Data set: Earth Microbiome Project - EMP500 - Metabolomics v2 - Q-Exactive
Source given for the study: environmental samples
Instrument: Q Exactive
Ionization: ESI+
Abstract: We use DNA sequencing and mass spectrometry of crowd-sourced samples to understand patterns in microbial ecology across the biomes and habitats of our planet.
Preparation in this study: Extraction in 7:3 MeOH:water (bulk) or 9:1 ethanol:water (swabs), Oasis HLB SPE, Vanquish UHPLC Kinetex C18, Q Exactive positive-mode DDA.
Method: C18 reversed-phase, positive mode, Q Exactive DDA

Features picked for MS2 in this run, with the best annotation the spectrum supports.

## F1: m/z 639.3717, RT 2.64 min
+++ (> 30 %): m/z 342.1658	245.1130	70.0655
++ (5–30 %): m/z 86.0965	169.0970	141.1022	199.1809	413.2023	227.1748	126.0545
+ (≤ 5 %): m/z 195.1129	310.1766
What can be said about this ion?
Ion C30H51N6O9+, likely [M+H]+ of C30H50N6O9; structure open. Likely class: Polypeptides.
Chance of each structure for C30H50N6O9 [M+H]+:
- CCC(C)C(N)C(=O)NC(C(=O)NC(C)C(=O)N1CCCC1C(=O)N1CCCC1C(=O)NC(CCC(=O)O)C(=O)O)C(C)CC (in silico), p=0.08
- CCC(C)C(N)C(=O)NC(CC(C)C)C(=O)NC(C)C(=O)N1CCCC1C(=O)N1CCCC1C(=O)NC(CCC(=O)O)C(=O)O (in silico), p=0.03
- other, p=0.89
Peaks:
- m/z 413.2023 C18H29N4O7+
- m/z 342.1658 C15H24N3O6+
- m/z 310.1766 C15H24N3O4+
- m/z 245.1130 C10H17N2O5+
- m/z 227.1748 C12H23N2O2+
- m/z 199.1809 C11H23N2O+
- m/z 195.1129 C10H15N2O2+
- m/z 169.0970 C8H13N2O2+
- m/z 141.1022 C7H13N2O+
- m/z 126.0545 C6H8NO2+
- m/z 86.0965 C5H12N+
- m/z 70.0655 C4H8N+

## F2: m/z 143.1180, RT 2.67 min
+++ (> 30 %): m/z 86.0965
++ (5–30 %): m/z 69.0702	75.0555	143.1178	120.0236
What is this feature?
The ion is C7H15N2O+. Likely class: Carboxylic acids and derivatives. May be an in-source fragment.
Peaks:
- m/z 143.1178 C7H15N2O+ (precursor)
- m/z 86.0965 C5H12N+ (C2H3NO lost)
- m/z 75.0555 C2H7N2O+ (C5H8 lost)
- m/z 69.0702 C5H9+ (C2H6N2O lost)

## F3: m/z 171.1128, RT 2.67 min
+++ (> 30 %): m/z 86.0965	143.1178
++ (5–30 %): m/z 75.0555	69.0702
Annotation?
The ion is C8H15N2O2+. Likely class: Carboxylic acids and derivatives.
Chance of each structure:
- Gly-Ile, CCC(C)C(NC(=O)CN)C(=O)O as [M+H-H2O]+, p=0.30
- CCC(C)C1NC(=O)CNC1=O as [M+H]+, p=0.07
- Gly-Leu, CC(C)CC(NC(=O)CN)C(=O)O as [M+H-H2O]+, p=0.03
- other, p=0.60
Peaks:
- m/z 143.1178 C7H15N2O+ (CO lost)
- m/z 86.0965 C5H12N+ (C3H3NO2 lost)
- m/z 75.0555 C2H7N2O+ (C6H8O lost)
- m/z 69.0702 C5H9+

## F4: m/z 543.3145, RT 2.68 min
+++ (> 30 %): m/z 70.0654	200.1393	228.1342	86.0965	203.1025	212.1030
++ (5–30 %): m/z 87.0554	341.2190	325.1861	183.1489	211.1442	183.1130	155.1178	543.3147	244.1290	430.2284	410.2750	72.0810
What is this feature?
Ion C24H43N6O8+, likely [M+H]+ of C24H42N6O8; structure open. Likely class: Polypeptides.
Peaks:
- m/z 543.3147 C24H43N6O8+ (precursor)
- m/z 430.2284 C18H32N5O7+
- m/z 341.2190 C16H29N4O4+
- m/z 244.1290 C10H18N3O4+
- m/z 228.1342 C10H18N3O3+
- m/z 212.1030 C9H14N3O3+
- m/z 211.1442 C11H19N2O2+
- m/z 203.1025 C8H15N2O4+
- m/z 200.1393 C9H18N3O2+
- m/z 183.1489 C10H19N2O+
- m/z 183.1130 C9H15N2O2+
- m/z 155.1178 C8H15N2O+
- m/z 87.0554 C3H7N2O+
- m/z 86.0965 C5H12N+
- m/z 72.0810 C4H10N+
- m/z 70.0654 C4H8N+

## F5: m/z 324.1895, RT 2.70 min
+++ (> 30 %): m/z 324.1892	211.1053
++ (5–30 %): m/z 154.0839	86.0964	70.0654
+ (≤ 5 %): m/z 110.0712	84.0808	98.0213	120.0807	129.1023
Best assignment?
Ion C14H27N3NaO4+, likely [M+Na]+ of C14H27N3O4; structure open.
Peaks:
- m/z 324.1892 C14H27N3NaO4+ (precursor)
- m/z 211.1053 C8H16N2NaO3+
- m/z 154.0839 C6H13NNaO2+
- m/z 129.1023 C6H13N2O+
- m/z 120.0807 C8H10N+
- m/z 110.0712 C5H8N3+
- m/z 98.0213 C2H5NNaO2+
- m/z 86.0964 C5H12N+
- m/z 84.0808 C5H10N+
- m/z 70.0654 C4H8N+

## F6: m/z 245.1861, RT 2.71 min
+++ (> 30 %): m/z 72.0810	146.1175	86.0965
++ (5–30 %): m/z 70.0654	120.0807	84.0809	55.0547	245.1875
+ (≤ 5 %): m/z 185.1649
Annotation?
Ion C12H25N2O3+, likely [M+H]+ of C12H24N2O3; structure open. Likely class: Carboxylic acids and derivatives.
Peaks:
- m/z 245.1875 C12H25N2O3+ (precursor)
- m/z 185.1649 C10H21N2O+ (C2H4O2 lost)
- m/z 146.1175 C7H16NO2+ (C5H9NO lost)
- m/z 120.0807 C8H10N+
- m/z 86.0965 C5H12N+
- m/z 84.0809 C5H10N+
- m/z 72.0810 C4H10N+
- m/z 70.0654 C4H8N+
- m/z 55.0547 C4H7+

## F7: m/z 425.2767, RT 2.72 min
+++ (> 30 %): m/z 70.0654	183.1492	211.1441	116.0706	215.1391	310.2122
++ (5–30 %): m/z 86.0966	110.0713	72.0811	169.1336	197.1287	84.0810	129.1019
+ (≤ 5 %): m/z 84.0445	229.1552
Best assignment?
Ion C21H37N4O5+, likely [M+H]+ of C21H36N4O5; structure open.
Chance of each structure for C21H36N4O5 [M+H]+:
- CC(C)CC(N)C(=O)N1CCCC1C(=O)NC(C(=O)N1CCCC1C(=O)O)C(C)C (in silico), p=0.11
- CCC(C)C(N)C(=O)N1CCCC1C(=O)NC(C(=O)N1CCCC1C(=O)O)C(C)C (in silico), p=0.03
- other, p=0.86
Peaks:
- m/z 310.2122 C16H28N3O3+
- m/z 229.1552 C11H21N2O3+
- m/z 215.1391 C10H19N2O3+
- m/z 211.1441 C11H19N2O2+
- m/z 197.1287 C10H17N2O2+
- m/z 183.1492 C10H19N2O+
- m/z 169.1336 C9H17N2O+
- m/z 129.1019 C6H13N2O+
- m/z 116.0706 C5H10NO2+
- m/z 110.0713 C5H8N3+
- m/z 86.0966 C5H12N+
- m/z 84.0810 C5H10N+
- m/z 84.0445 C4H6NO+
- m/z 72.0811 C4H10N+
- m/z 70.0654 C4H8N+

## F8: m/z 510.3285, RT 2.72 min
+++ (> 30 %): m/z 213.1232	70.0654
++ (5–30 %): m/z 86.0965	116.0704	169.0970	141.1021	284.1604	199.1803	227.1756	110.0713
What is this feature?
Ion C25H44N5O6+, likely [M+H]+ of C25H43N5O6; structure open. Likely class: Polypeptides.
Peaks:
- m/z 284.1604 C13H22N3O4+
- m/z 227.1756 C12H23N2O2+
- m/z 213.1232 C10H17N2O3+
- m/z 199.1803 C11H23N2O+
- m/z 169.0970 C8H13N2O2+
- m/z 141.1021 C7H13N2O+
- m/z 116.0704 C5H10NO2+
- m/z 110.0713 C5H8N3+
- m/z 86.0965 C5H12N+
- m/z 70.0654 C4H8N+

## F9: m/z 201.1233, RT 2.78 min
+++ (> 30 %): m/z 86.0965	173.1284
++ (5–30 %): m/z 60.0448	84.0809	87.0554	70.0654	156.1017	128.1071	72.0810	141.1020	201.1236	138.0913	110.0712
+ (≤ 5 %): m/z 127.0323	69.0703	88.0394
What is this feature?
The ion is C9H17N2O3+. Likely class: Carboxylic acids and derivatives.
Peaks:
- m/z 201.1236 C9H17N2O3+ (precursor)
- m/z 173.1284 C8H17N2O2+ (CO lost)
- m/z 156.1017 C8H14NO2+ (CH3NO lost)
- m/z 141.1020 C7H13N2O+ (C2H4O2 lost)
- m/z 138.0913 C8H12NO+ (CH5NO2 lost)
- m/z 128.1071 C7H14NO+ (C2H3NO2 lost)
- m/z 88.0394 C3H6NO2+
- m/z 87.0554 C3H7N2O+
- m/z 86.0965 C5H12N+
- m/z 84.0809 C5H10N+
- m/z 72.0810 C4H10N+
- m/z 70.0654 C4H8N+
- m/z 69.0703 C5H9+
- m/z 60.0448 C2H6NO+

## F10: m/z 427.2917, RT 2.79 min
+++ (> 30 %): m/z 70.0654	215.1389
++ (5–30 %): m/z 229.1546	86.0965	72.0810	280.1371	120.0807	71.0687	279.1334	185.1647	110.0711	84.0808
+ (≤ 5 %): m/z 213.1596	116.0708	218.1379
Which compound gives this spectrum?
Ion C21H39N4O5+, likely [M+H]+ of C21H38N4O5; structure open. Likely class: Polypeptides.
Peaks:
- m/z 229.1546 C11H21N2O3+
- m/z 218.1379 C10H20NO4+
- m/z 215.1389 C10H19N2O3+
- m/z 213.1596 C11H21N2O2+
- m/z 185.1647 C10H21N2O+
- m/z 120.0807 C8H10N+
- m/z 116.0708 C5H10NO2+
- m/z 110.0711 C5H8N3+
- m/z 86.0965 C5H12N+
- m/z 84.0808 C5H10N+
- m/z 72.0810 C4H10N+
- m/z 70.0654 C4H8N+

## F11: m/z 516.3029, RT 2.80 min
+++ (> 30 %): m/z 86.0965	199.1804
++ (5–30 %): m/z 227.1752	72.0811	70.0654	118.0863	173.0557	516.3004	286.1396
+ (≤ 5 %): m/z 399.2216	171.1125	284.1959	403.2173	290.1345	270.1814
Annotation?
Ion C23H42N5O8+, likely [M+H]+ of C23H41N5O8; structure open. Likely class: Polypeptides.
Peaks:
- m/z 516.3004 C23H42N5O8+ (precursor)
- m/z 403.2173 C17H31N4O7+
- m/z 290.1345 C11H20N3O6+
- m/z 286.1396 C12H20N3O5+
- m/z 284.1959 C14H26N3O3+
- m/z 270.1814 C13H24N3O3+
- m/z 227.1752 C12H23N2O2+
- m/z 199.1804 C11H23N2O+
- m/z 173.0557 C6H9N2O4+
- m/z 171.1125 C8H15N2O2+
- m/z 118.0863 C5H12NO2+
- m/z 86.0965 C5H12N+
- m/z 72.0811 C4H10N+
- m/z 70.0654 C4H8N+

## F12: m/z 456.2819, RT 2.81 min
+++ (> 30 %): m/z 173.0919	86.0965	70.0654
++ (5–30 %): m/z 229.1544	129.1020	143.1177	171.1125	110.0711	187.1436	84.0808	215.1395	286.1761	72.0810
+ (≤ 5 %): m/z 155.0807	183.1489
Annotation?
Ion C21H38N5O6+, likely [M+H]+ of C21H37N5O6; structure open.
Peaks:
- m/z 286.1761 C13H24N3O4+
- m/z 229.1544 C11H21N2O3+
- m/z 215.1395 C10H19N2O3+
- m/z 187.1436 C9H19N2O2+
- m/z 183.1489 C10H19N2O+
- m/z 173.0919 C7H13N2O3+
- m/z 171.1125 C8H15N2O2+
- m/z 155.0807 C7H11N2O2+
- m/z 143.1177 C7H15N2O+
- m/z 129.1020 C6H13N2O+
- m/z 110.0711 C5H8N3+
- m/z 86.0965 C5H12N+
- m/z 84.0808 C5H10N+
- m/z 72.0810 C4H10N+
- m/z 70.0654 C4H8N+

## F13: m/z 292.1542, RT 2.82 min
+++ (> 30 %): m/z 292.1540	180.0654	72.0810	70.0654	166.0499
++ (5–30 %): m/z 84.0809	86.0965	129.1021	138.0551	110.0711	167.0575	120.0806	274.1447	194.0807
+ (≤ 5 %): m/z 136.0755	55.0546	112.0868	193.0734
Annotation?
The ion is C16H22NO4+.
Peaks:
- m/z 292.1540 C16H22NO4+ (precursor)
- m/z 274.1447 C16H20NO3+ (H2O lost)
- m/z 194.0807 C10H12NO3+ (C6H10O lost)
- m/z 180.0654 C9H10NO3+
- m/z 167.0575 C8H9NO3+•
- m/z 166.0499 C8H8NO3+
- m/z 138.0551 C7H8NO2+
- m/z 136.0755 C8H10NO+
- m/z 120.0806 C8H10N+
- m/z 86.0965 C5H12N+
- m/z 84.0809 C5H10N+
- m/z 72.0810 C4H10N+
- m/z 70.0654 C4H8N+
- m/z 55.0546 C4H7+

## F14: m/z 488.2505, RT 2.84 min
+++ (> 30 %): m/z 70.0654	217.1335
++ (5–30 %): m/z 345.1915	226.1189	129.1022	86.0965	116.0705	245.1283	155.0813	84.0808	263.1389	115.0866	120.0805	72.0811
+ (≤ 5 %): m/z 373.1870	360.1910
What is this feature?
Ion C24H34N5O6+, likely [M+H]+ of C24H33N5O6; structure open. Likely class: Polypeptides.
Chance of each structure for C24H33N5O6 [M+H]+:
- CC(N)C(=O)NCC(=O)N1CCCC1C(=O)NC(Cc1ccccc1)C(=O)N1CCCC1C(=O)O (in silico), p=0.14
- CC(NC(=O)CN)C(=O)N1CCCC1C(=O)NC(Cc1ccccc1)C(=O)N1CCCC1C(=O)O (in silico), p=0.05
- other, p=0.81
Peaks:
- m/z 373.1870 C19H25N4O4+
- m/z 360.1910 C19H26N3O4+
- m/z 345.1915 C18H25N4O3+
- m/z 263.1389 C14H19N2O3+
- m/z 245.1283 C14H17N2O2+
- m/z 226.1189 C10H16N3O3+
- m/z 217.1335 C13H17N2O+
- m/z 155.0813 C7H11N2O2+
- m/z 129.1022 C6H13N2O+
- m/z 120.0805 C8H10N+
- m/z 116.0705 C5H10NO2+
- m/z 115.0866 C5H11N2O+
- m/z 86.0965 C5H12N+
- m/z 84.0808 C5H10N+
- m/z 72.0811 C4H10N+
- m/z 70.0654 C4H8N+

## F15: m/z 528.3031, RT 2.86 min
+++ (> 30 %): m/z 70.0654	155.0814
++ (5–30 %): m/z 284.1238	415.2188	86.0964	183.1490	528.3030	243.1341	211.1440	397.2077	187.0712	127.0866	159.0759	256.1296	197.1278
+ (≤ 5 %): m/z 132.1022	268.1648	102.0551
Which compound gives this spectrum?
Ion C24H42N5O8+, likely [M+H]+ of C24H41N5O8; structure open.
Peaks:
- m/z 528.3030 C24H42N5O8+ (precursor)
- m/z 415.2188 C18H31N4O7+
- m/z 397.2077 C18H29N4O6+
- m/z 284.1238 C12H18N3O5+
- m/z 268.1648 C13H22N3O3+
- m/z 256.1296 C11H18N3O4+
- m/z 243.1341 C11H19N2O4+
- m/z 211.1440 C11H19N2O2+
- m/z 197.1278 C10H17N2O2+
- m/z 187.0712 C7H11N2O4+
- m/z 183.1490 C10H19N2O+
- m/z 159.0759 C6H11N2O3+
- m/z 155.0814 C7H11N2O2+
- m/z 132.1022 C6H14NO2+
- m/z 127.0866 C6H11N2O+
- m/z 102.0551 C4H8NO2+
- m/z 86.0964 C5H12N+
- m/z 70.0654 C4H8N+

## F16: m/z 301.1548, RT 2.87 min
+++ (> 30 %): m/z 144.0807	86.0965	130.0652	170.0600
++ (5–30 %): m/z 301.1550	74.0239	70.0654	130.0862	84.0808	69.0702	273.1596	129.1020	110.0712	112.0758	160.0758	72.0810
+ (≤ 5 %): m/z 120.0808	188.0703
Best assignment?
The ion is C17H21N2O3+.
Peaks:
- m/z 301.1550 C17H21N2O3+ (precursor)
- m/z 273.1596 C16H21N2O2+ (CO lost)
- m/z 188.0703 C11H10NO2+
- m/z 170.0600 C11H8NO+
- m/z 160.0758 C10H10NO+
- m/z 144.0807 C10H10N+
- m/z 130.0862 C6H12NO2+
- m/z 130.0652 C9H8N+
- m/z 129.1020 C6H13N2O+
- m/z 120.0808 C8H10N+
- m/z 112.0758 C6H10NO+
- m/z 86.0965 C5H12N+
- m/z 84.0808 C5H10N+
- m/z 74.0239 C2H4NO2+
- m/z 72.0810 C4H10N+
- m/z 70.0654 C4H8N+
- m/z 69.0702 C5H9+

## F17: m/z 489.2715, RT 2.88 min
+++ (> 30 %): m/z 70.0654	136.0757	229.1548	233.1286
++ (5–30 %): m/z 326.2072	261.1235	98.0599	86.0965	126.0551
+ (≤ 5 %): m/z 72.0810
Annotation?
Ion C25H37N4O6+, likely [M+H]+ of C25H36N4O6; structure open. Likely class: Polypeptides.
Chance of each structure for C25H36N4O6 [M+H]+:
- CCC(C)C(NC(=O)C1CCCN1C(=O)C1CCCN1C(=O)C(N)Cc1ccc(O)cc1)C(=O)O (in silico), p=0.11
- CC(C)CC(NC(=O)C1CCCN1C(=O)C1CCCN1C(=O)C(N)Cc1ccc(O)cc1)C(=O)O (in silico), p=0.04
- other, p=0.85
Peaks:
- m/z 326.2072 C16H28N3O4+
- m/z 261.1235 C14H17N2O3+
- m/z 233.1286 C13H17N2O2+
- m/z 229.1548 C11H21N2O3+
- m/z 136.0757 C8H10NO+
- m/z 126.0551 C6H8NO2+
- m/z 98.0599 C5H8NO+
- m/z 86.0965 C5H12N+
- m/z 72.0810 C4H10N+
- m/z 70.0654 C4H8N+

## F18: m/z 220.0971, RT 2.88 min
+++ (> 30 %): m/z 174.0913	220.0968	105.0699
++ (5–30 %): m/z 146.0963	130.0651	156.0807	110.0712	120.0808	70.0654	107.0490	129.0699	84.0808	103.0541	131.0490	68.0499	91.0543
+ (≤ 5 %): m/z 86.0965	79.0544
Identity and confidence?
The ion is C12H14NO3+. Likely class: Carboxylic acids and derivatives.
Peaks:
- m/z 220.0968 C12H14NO3+ (precursor)
- m/z 174.0913 C11H12NO+ (CH2O2 lost)
- m/z 156.0807 C11H10N+ (CH2O2 + H2O lost)
- m/z 146.0963 C10H12N+ (C2H2O3 lost)
- m/z 131.0490 C9H7O+ (C3H7NO2 lost)
- m/z 130.0651 C9H8N+ (C3H6O3 lost)
- m/z 129.0699 C10H9+ (C2H5NO3 lost)
- m/z 120.0808 C8H10N+
- m/z 107.0490 C7H7O+
- m/z 105.0699 C8H9+
- m/z 103.0541 C8H7+
- m/z 91.0543 C7H7+
- m/z 84.0808 C5H10N+
- m/z 79.0544 C6H7+
- m/z 70.0654 C4H8N+
- m/z 68.0499 C4H6N+

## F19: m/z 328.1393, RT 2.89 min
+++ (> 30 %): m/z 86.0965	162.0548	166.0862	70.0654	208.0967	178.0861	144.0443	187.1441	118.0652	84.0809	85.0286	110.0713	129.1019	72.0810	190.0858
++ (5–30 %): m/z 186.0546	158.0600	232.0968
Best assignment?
Ion C15H22NO7+, likely [M+H]+ of C15H21NO7; structure open. Likely class: Benzene and substituted derivatives.
Chance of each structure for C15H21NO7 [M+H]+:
- CCOC(=O)c1ccc(NC2OC(CO)C(O)C(O)C2O)cc1, p=0.28
- CCOC(=O)c1ccc(NC2(CO)OC(CO)C(O)C2O)cc1, p=0.07
- other, p=0.65
Peaks:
- m/z 232.0968 C13H14NO3+ (C2H8O4 lost)
- m/z 208.0967 C11H14NO3+
- m/z 190.0858 C11H12NO2+
- m/z 178.0861 C10H12NO2+
- m/z 166.0862 C9H12NO2+
- m/z 162.0548 C9H8NO2+
- m/z 158.0600 C10H8NO+
- m/z 144.0443 C9H6NO+
- m/z 118.0652 C8H8N+
- m/z 86.0965 C5H12N+
- m/z 85.0286 C4H5O2+
- m/z 84.0809 C5H10N+
- m/z 72.0810 C4H10N+
- m/z 70.0654 C4H8N+

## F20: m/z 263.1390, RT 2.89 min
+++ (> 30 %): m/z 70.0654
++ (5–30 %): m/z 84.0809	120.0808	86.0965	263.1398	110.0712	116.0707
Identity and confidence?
The ion is C14H19N2O3+. Likely class: Carboxylic acids and derivatives.
Peaks:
- m/z 263.1398 C14H19N2O3+ (precursor)
- m/z 120.0808 C8H10N+
- m/z 116.0707 C5H10NO2+
- m/z 86.0965 C5H12N+
- m/z 84.0809 C5H10N+
- m/z 70.0654 C4H8N+
